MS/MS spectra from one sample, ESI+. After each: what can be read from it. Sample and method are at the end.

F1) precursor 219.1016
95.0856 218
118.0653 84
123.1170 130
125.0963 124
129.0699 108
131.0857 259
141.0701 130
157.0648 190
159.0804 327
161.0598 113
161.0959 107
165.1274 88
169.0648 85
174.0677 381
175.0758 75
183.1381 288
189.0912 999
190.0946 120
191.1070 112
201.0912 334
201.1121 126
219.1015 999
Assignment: Ion formula C13H15O3+; adduct and structure open. Retention time: 174 s.
Peaks:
95.0856 C7H11+
129.0699 C10H9+ (loss of C3H6O3)
131.0857 C10H11+ (loss of C3H4O3)
141.0701 C11H9+ (loss of C2H6O3)
157.0648 C11H9O+ (loss of C2H6O2)
159.0804 C11H11O+ (loss of C2H4O2)
161.0598 C10H9O2+ (loss of C3H6O)
161.0959 C11H13O+ (loss of C2H2O2)
169.0648 C12H9O+ (loss of CH6O2)
174.0677 C11H10O2+•
175.0758 C11H11O2+ (loss of C2H4O)
189.0912 C12H13O2+ (loss of CH2O)
191.1070 C12H15O2+ (loss of CO)
201.0912 C13H13O2+ (loss of H2O)
219.1015 C13H15O3+ precursor

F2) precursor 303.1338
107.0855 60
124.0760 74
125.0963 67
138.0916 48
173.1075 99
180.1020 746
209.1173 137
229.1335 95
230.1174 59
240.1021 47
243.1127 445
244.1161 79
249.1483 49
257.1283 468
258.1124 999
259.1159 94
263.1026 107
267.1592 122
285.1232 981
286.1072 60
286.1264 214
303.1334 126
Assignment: Ion formula C16H19N2O4+; adduct and structure open. Retention time: 177 s.
Peaks:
107.0855 C8H11+
124.0760 C7H10NO+
125.0963 C8H13O+
138.0916 C8H12NO+
173.1075 C11H13N2+
180.1020 C10H14NO2+
209.1173 C12H17O3+ (loss of C4H2N2O)
229.1335 C14H17N2O+ (loss of C2H2O3)
230.1174 C14H16NO2+ (loss of C2H3NO2)
240.1021 C15H14NO2+ (loss of CH5NO2)
243.1127 C14H15N2O2+ (loss of C2H4O2)
257.1283 C15H17N2O2+ (loss of CH2O2)
258.1124 C15H16NO3+ (loss of CH3NO)
263.1026 C13H15N2O4+ (loss of C3H4)
285.1232 C16H17N2O3+ (loss of H2O)
286.1072 C16H16NO4+ (loss of NH3)
303.1334 C16H19N2O4+ precursor

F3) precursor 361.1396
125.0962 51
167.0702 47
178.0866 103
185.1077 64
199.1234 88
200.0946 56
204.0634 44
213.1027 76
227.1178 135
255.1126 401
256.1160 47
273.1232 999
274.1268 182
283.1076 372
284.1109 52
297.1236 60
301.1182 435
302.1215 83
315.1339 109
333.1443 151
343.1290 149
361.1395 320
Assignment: Likely formula C18H20N2O6 ([M+H]+, ion C18H21N2O6+). Retention time: 185 s.
Peaks:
125.0962 C8H13O+
167.0702 C9H11O3+
178.0866 C10H12NO2+
185.1077 C12H13N2+
199.1234 C13H15N2+
213.1027 C13H13N2O+
227.1178 C14H15N2O+
255.1126 C15H15N2O2+
273.1232 C15H17N2O3+ (loss of C3H4O3)
283.1076 C16H15N2O3+ (loss of C2H6O3)
297.1236 C17H17N2O3+ (loss of CH2O2 + H2O)
301.1182 C16H17N2O4+ (loss of C2H4O2)
315.1339 C17H19N2O4+ (loss of CH2O2)
333.1443 C17H21N2O5+ (loss of CO)
343.1290 C18H19N2O5+ (loss of H2O)
361.1395 C18H21N2O6+ precursor
Possible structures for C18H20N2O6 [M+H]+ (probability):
CC1=C(CCC(=O)O)C(=Cc2[nH]c(C=O)c(C)c2CCC(=O)O)NC1=O (in silico), p=0.09
Cc1c(-c2[nH]c(C=O)c(CCC(=O)O)c2C)[nH]c(C=O)c1CCC(=O)O (in silico), p=0.03
Cc1c(C=O)[nH]c(-c2[nH]c(C=O)c(C)c2CCC(=O)O)c1CCC(=O)O (in silico), p=0.03
something else, p=0.85

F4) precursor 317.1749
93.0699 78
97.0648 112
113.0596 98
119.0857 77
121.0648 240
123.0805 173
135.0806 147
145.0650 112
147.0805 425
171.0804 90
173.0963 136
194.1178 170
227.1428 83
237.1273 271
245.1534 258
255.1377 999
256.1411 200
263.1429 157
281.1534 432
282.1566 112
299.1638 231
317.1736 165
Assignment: Likely formula C19H24O4 ([M+H]+, ion C19H25O4+). Class: Steroids and steroid derivatives. Retention time: 186 s.
Peaks:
93.0699 C7H9+
97.0648 C6H9O+
113.0596 C6H9O2+
119.0857 C9H11+
121.0648 C8H9O+
123.0805 C8H11O+
135.0806 C9H11O+
145.0650 C10H9O+
147.0805 C10H11O+
171.0804 C12H11O+
173.0963 C12H13O+
227.1428 C16H19O+ (loss of C3H6O3)
237.1273 C17H17O+ (loss of C2H8O3)
245.1534 C16H21O2+ (loss of C3H4O2)
255.1377 C17H19O2+ (loss of C2H6O2)
263.1429 C19H19O+ (loss of 3 H2O)
281.1534 C19H21O2+ (loss of 2 H2O)
299.1638 C19H23O3+ (loss of H2O)
317.1736 C19H25O4+ precursor

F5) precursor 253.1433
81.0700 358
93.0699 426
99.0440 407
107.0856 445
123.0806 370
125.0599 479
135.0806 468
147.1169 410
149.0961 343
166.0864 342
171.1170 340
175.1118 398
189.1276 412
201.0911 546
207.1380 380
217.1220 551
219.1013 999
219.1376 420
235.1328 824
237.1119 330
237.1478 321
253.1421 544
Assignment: Ion formula C14H21O4+; adduct and structure open. Retention time: 186 s.
Peaks:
81.0700 C6H9+
93.0699 C7H9+
99.0440 C5H7O2+
107.0856 C8H11+
123.0806 C8H11O+
125.0599 C7H9O2+
135.0806 C9H11O+
147.1169 C11H15+
149.0961 C10H13O+
171.1170 C13H15+ (loss of CH6O4)
175.1118 C12H15O+ (loss of C2H6O3)
189.1276 C13H17O+ (loss of CH2O2 + H2O)
201.0911 C13H13O2+ (loss of CH8O2)
207.1380 C13H19O2+ (loss of CH2O2)
217.1220 C14H17O2+ (loss of 2 H2O)
219.1013 C13H15O3+ (loss of CH6O)
235.1328 C14H19O3+ (loss of H2O)
237.1119 C13H17O4+ (loss of CH4)
253.1421 C14H21O4+ precursor

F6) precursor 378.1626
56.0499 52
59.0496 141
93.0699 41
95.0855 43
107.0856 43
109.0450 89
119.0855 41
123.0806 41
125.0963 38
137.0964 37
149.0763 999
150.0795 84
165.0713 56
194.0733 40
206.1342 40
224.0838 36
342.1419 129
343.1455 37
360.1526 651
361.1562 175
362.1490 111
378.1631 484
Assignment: [M+H]+ of C21H25ClFNO2: Reduced haloperidol, OC(CCCN1CCC(O)(c2ccc(Cl)cc2)CC1)c1ccc(F)cc1. Class: Piperidines. Retention time: 204 s.
Peaks:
56.0499 C3H6N+
59.0496 C3H7O+
93.0699 C7H9+
95.0855 C7H11+
107.0856 C8H11+
109.0450 C7H6F+ fluorobenzyl
119.0855 C9H11+
123.0806 C8H11O+
149.0763 C10H10F+
165.0713 C10H10FO+
194.0733 C11H13ClN+
342.1419 C21H22ClFN+ (loss of 2 H2O)
360.1526 C21H24ClFNO+ (loss of H2O)
378.1631 C21H26ClFNO2+ precursor
Possible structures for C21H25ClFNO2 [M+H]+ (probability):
Reduced haloperidol, OC(CCCN1CCC(O)(c2ccc(Cl)cc2)CC1)c1ccc(F)cc1, p=0.96
something else, p=0.04

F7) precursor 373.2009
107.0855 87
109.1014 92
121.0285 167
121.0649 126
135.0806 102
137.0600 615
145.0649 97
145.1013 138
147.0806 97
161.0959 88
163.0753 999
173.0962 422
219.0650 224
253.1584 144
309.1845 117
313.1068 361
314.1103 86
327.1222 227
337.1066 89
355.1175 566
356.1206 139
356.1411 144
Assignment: Ion formula C22H29O5+; adduct and structure open. Retention time: 195 s.
Peaks:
107.0855 C8H11+
109.1014 C8H13+
121.0285 C7H5O2+
121.0649 C8H9O+
135.0806 C9H11O+
137.0600 C8H9O2+
145.0649 C10H9O+
145.1013 C11H13+
147.0806 C10H11O+
161.0959 C11H13O+
163.0753 C10H11O2+
173.0962 C12H13O+
219.0650 C12H11O4+
253.1584 C18H21O+
309.1845 C21H25O2+ (loss of CH2O2 + H2O)
Possible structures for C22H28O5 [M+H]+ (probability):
Prednylidene, C=C1CC2C3CCC4=CC(=O)C=CC4(C)C3C(O)CC2(C)C1(O)C(=O)CO, p=0.25
something else, p=0.75

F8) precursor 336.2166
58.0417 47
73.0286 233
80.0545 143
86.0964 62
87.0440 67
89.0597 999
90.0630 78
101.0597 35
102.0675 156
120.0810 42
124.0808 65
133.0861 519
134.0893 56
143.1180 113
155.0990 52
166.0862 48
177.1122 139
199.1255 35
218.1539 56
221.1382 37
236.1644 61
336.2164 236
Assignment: Ion formula C19H30NO4+; adduct and structure open. Retention time: 169 s.
Peaks:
73.0286 C3H5O2+
86.0964 C5H12N+
87.0440 C4H7O2+
120.0810 C8H10N+
166.0862 C9H12NO2+
218.1539 C14H20NO+
236.1644 C14H22NO2+
336.2164 C19H30NO4+ precursor

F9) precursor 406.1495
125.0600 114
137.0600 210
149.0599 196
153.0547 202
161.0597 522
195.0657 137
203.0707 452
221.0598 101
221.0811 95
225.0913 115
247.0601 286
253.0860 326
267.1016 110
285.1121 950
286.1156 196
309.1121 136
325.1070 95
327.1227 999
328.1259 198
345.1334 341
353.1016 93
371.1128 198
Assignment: Likely formula C20H20O8 ([M+NH4]+, ion C20H24NO8+). Retention time: 204 s.
Peaks:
125.0600 C7H9O2+
137.0600 C8H9O2+
149.0599 C9H9O2+
153.0547 C8H9O3+
161.0597 C10H9O2+
195.0657 C10H11O4+
203.0707 C12H11O3+
221.0598 C15H9O2+
221.0811 C12H13O4+
225.0913 C15H13O2+
247.0601 C13H11O5+
253.0860 C16H13O3+
267.1016 C17H15O3+
285.1121 C17H17O4+
309.1121 C19H17O4+ (loss of CH7NO4)
325.1070 C19H17O5+ (loss of CH7NO3)
327.1227 C19H19O5+ (loss of CH5NO3)
345.1334 C19H21O6+ (loss of CH3NO2)
353.1016 C20H17O6+ (loss of 2 H2O + NH3)
371.1128 C20H19O7+ (loss of H2O + NH3)
Possible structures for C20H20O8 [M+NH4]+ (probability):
COc1cc(C2Oc3c(OC)cc(CCC(=O)O)cc3C2C(=O)O)ccc1O (in silico), p=0.09
COc1cc(C2C(C(=O)O)C(c3ccc(O)c(OC)c3)C2C(=O)O)ccc1O, p=0.06
something else, p=0.85

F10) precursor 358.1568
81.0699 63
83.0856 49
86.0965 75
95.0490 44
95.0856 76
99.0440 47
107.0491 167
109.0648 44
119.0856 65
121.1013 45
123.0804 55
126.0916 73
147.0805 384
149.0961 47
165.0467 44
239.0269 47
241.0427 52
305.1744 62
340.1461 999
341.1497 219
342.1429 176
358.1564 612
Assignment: Likely formula C21H24ClNO2 ([M+H]+, ion C21H25ClNO2+). Retention time: 188 s.
Peaks:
81.0699 C6H9+
83.0856 C6H11+
86.0965 C5H12N+
95.0490 C6H7O+
95.0856 C7H11+
99.0440 C5H7O2+
107.0491 C7H7O+
109.0648 C7H9O+
119.0856 C9H11+
121.1013 C9H13+
123.0804 C8H11O+
126.0916 C7H12NO+
147.0805 C10H11O+
149.0961 C10H13O+
165.0467 C10H10Cl+
340.1461 C21H23ClNO+ (loss of H2O)
358.1564 C21H25ClNO2+ precursor

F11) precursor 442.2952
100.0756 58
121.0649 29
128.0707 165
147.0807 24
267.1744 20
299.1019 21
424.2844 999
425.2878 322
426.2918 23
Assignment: Likely formula C27H39NO4 ([M+H]+, ion C27H40NO4+). Retention time: 192 s.
Peaks:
100.0756 C5H10NO+
128.0707 C6H10NO2+
424.2844 C27H38NO3+ (loss of H2O)

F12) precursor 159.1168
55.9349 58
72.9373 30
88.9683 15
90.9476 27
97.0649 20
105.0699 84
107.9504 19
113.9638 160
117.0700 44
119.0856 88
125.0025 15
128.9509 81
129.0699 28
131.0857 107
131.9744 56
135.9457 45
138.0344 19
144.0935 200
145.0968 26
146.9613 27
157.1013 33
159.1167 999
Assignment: Ion formula C12H15+; adduct and structure open. May be an in-source fragment. Retention time: 169 s.
Peaks:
105.0699 C8H9+ (loss of C4H6)
117.0700 C9H9+ (loss of C3H6)
119.0856 C9H11+ (loss of C3H4)
129.0699 C10H9+ (loss of C2H6)
131.0857 C10H11+ (loss of C2H4)
144.0935 C11H12+•
159.1167 C12H15+ precursor

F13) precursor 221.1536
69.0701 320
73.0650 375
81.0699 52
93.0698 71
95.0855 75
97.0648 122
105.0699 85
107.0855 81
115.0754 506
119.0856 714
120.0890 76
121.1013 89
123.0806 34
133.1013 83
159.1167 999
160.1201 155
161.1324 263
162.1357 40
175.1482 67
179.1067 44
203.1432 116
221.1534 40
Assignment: Ion formula C14H21O2+; adduct and structure open. Retention time: 168 s.
Peaks:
69.0701 C5H9+
73.0650 C4H9O+
81.0699 C6H9+
93.0698 C7H9+
95.0855 C7H11+
97.0648 C6H9O+
105.0699 C8H9+
107.0855 C8H11+
115.0754 C6H11O2+
119.0856 C9H11+
121.1013 C9H13+
133.1013 C10H13+ (loss of C4H8O2)
159.1167 C12H15+ (loss of C2H6O2)
161.1324 C12H17+ (loss of C2H4O2)
175.1482 C13H19+ (loss of CH2O2)
179.1067 C11H15O2+ (loss of C3H6)
203.1432 C14H19O+ (loss of H2O)
221.1534 C14H21O2+ precursor

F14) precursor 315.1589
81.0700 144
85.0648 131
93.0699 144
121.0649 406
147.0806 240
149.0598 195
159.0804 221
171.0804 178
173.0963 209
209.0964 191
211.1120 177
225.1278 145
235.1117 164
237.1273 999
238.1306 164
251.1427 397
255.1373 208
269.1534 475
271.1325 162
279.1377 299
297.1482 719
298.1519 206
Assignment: Ion formula C19H23O4+; adduct and structure open. Retention time: 206 s.
Peaks:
81.0700 C6H9+
85.0648 C5H9O+
93.0699 C7H9+
121.0649 C8H9O+
147.0806 C10H11O+
149.0598 C9H9O2+
159.0804 C11H11O+
171.0804 C12H11O+
173.0963 C12H13O+
209.0964 C15H13O+
211.1120 C15H15O+
225.1278 C16H17O+ (loss of C3H6O3)
235.1117 C17H15O+ (loss of C2H8O3)
237.1273 C17H17O+ (loss of C2H6O3)
251.1427 C18H19O+ (loss of CH2O2 + H2O)
255.1373 C17H19O2+ (loss of C2H4O2)
269.1534 C18H21O2+ (loss of CH2O2)
271.1325 C17H19O3+ (loss of C2H4O)
279.1377 C19H19O2+ (loss of 2 H2O)
297.1482 C19H21O3+ (loss of H2O)

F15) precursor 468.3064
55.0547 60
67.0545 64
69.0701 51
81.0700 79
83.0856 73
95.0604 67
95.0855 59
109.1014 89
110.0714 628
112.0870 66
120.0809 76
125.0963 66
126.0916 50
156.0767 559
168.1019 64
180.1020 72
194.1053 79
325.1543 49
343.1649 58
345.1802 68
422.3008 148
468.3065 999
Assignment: Likely formula C24H41N3O6 ([M+H]+, ion C24H42N3O6+). Retention time: 200 s.
Peaks:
55.0547 C4H7+
67.0545 C5H7+
69.0701 C5H9+
81.0700 C6H9+
83.0856 C6H11+
95.0604 C5H7N2+
95.0855 C7H11+
109.1014 C8H13+
110.0714 C5H8N3+
112.0870 C5H10N3+
120.0809 C8H10N+
125.0963 C8H13O+
126.0916 C7H12NO+
156.0767 C6H10N3O2+
168.1019 C9H14NO2+
180.1020 C10H14NO2+
194.1053 C10H14N2O2+•
422.3008 C23H40N3O4+ (loss of CH2O2)
468.3065 C24H42N3O6+ precursor

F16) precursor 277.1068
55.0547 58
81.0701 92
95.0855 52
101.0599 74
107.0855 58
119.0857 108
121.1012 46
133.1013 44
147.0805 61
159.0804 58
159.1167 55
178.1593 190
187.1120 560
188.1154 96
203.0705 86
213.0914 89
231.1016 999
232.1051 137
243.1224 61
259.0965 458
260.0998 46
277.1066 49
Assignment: Ion formula C15H17O5+; adduct and structure open. Retention time: 192 s.
Peaks:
55.0547 C4H7+
81.0701 C6H9+
95.0855 C7H11+
101.0599 C5H9O2+
107.0855 C8H11+
119.0857 C9H11+
121.1012 C9H13+
133.1013 C10H13+
147.0805 C10H11O+
159.0804 C11H11O+
159.1167 C12H15+
187.1120 C13H15O+ (loss of C2H2O4)
203.0705 C12H11O3+ (loss of C3H6O2)
213.0914 C14H13O2+ (loss of CH2O2 + H2O)
231.1016 C14H15O3+ (loss of CH2O2)
259.0965 C15H15O4+ (loss of H2O)
277.1066 C15H17O5+ precursor

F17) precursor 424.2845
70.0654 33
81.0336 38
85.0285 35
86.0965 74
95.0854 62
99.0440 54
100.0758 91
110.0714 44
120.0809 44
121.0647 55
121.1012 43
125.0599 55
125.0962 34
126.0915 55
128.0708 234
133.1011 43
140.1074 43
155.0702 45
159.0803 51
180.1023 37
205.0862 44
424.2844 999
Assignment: Tentative composition C27H38NO3+. Retention time: 192 s.
Peaks:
70.0654 C4H8N+
81.0336 C5H5O+
85.0285 C4H5O2+
86.0965 C5H12N+
95.0854 C7H11+
99.0440 C5H7O2+
100.0758 C5H10NO+
120.0809 C8H10N+
121.0647 C8H9O+
121.1012 C9H13+
125.0599 C7H9O2+
125.0962 C8H13O+
126.0915 C7H12NO+
128.0708 C6H10NO2+
133.1011 C10H13+
140.1074 C8H14NO+
155.0702 C8H11O3+
159.0803 C11H11O+
180.1023 C10H14NO2+
205.0862 C12H13O3+
424.2844 C27H38NO3+ precursor

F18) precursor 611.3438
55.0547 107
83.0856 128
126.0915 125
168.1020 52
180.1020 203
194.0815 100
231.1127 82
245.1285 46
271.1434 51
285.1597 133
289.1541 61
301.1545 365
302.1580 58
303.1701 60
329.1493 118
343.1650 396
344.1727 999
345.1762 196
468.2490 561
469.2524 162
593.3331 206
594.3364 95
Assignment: Likely formula C33H46N4O7 ([M+H]+, ion C33H47N4O7+). Class: Tetrapyrroles and derivatives. Retention time: 194 s.
Peaks:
55.0547 C4H7+
83.0856 C6H11+
126.0915 C7H12NO+
168.1020 C9H14NO2+
180.1020 C10H14NO2+
194.0815 C10H12NO3+
231.1127 C13H15N2O2+
245.1285 C14H17N2O2+
271.1434 C16H19N2O2+
285.1597 C17H21N2O2+
289.1541 C16H21N2O3+
301.1545 C17H21N2O3+
303.1701 C17H23N2O3+
329.1493 C18H21N2O4+
343.1650 C19H23N2O4+
344.1727 C19H24N2O4+•
468.2490 C26H34N3O5+
593.3331 C33H45N4O6+ (loss of H2O)

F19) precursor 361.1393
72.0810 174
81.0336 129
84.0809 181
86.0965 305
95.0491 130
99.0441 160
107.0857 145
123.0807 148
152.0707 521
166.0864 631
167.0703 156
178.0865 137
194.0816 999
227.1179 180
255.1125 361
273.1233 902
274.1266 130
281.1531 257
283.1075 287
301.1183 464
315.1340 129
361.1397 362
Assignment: Likely formula C18H20N2O6 ([M+H]+, ion C18H21N2O6+). Retention time: 164 s.
Peaks:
72.0810 C4H10N+
81.0336 C5H5O+
84.0809 C5H10N+
86.0965 C5H12N+
95.0491 C6H7O+
99.0441 C5H7O2+
107.0857 C8H11+
123.0807 C8H11O+
152.0707 C8H10NO2+
166.0864 C9H12NO2+
167.0703 C9H11O3+
178.0865 C10H12NO2+
194.0816 C10H12NO3+
227.1179 C14H15N2O+
255.1125 C15H15N2O2+
273.1233 C15H17N2O3+ (loss of C3H4O3)
283.1075 C16H15N2O3+ (loss of C2H6O3)
301.1183 C16H17N2O4+ (loss of C2H4O2)
315.1340 C17H19N2O4+ (loss of CH2O2)
361.1397 C18H21N2O6+ precursor

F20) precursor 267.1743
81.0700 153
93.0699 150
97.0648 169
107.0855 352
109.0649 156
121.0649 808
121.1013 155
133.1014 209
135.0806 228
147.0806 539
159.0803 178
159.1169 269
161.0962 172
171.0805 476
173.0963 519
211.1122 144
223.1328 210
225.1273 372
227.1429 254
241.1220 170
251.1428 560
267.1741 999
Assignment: Ion formula C19H23O+; adduct and structure open. Retention time: 205 s.
Peaks:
81.0700 C6H9+
93.0699 C7H9+
97.0648 C6H9O+
107.0855 C8H11+
109.0649 C7H9O+
121.0649 C8H9O+
121.1013 C9H13+
133.1014 C10H13+
135.0806 C9H11O+
147.0806 C10H11O+
159.0803 C11H11O+
159.1169 C12H15+
161.0962 C11H13O+
171.0805 C12H11O+ (loss of C7H12)
173.0963 C12H13O+ (loss of C7H10)
211.1122 C15H15O+ (loss of C4H8)
225.1273 C16H17O+ (loss of C3H6)
227.1429 C16H19O+ (loss of C3H4)
251.1428 C18H19O+ (loss of CH4)
267.1741 C19H23O+ precursor

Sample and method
Organism: Homo sapiens
MS platform: Q Exactive
Sample: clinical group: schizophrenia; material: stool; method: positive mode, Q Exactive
Dataset: Schizophrenia and aging study
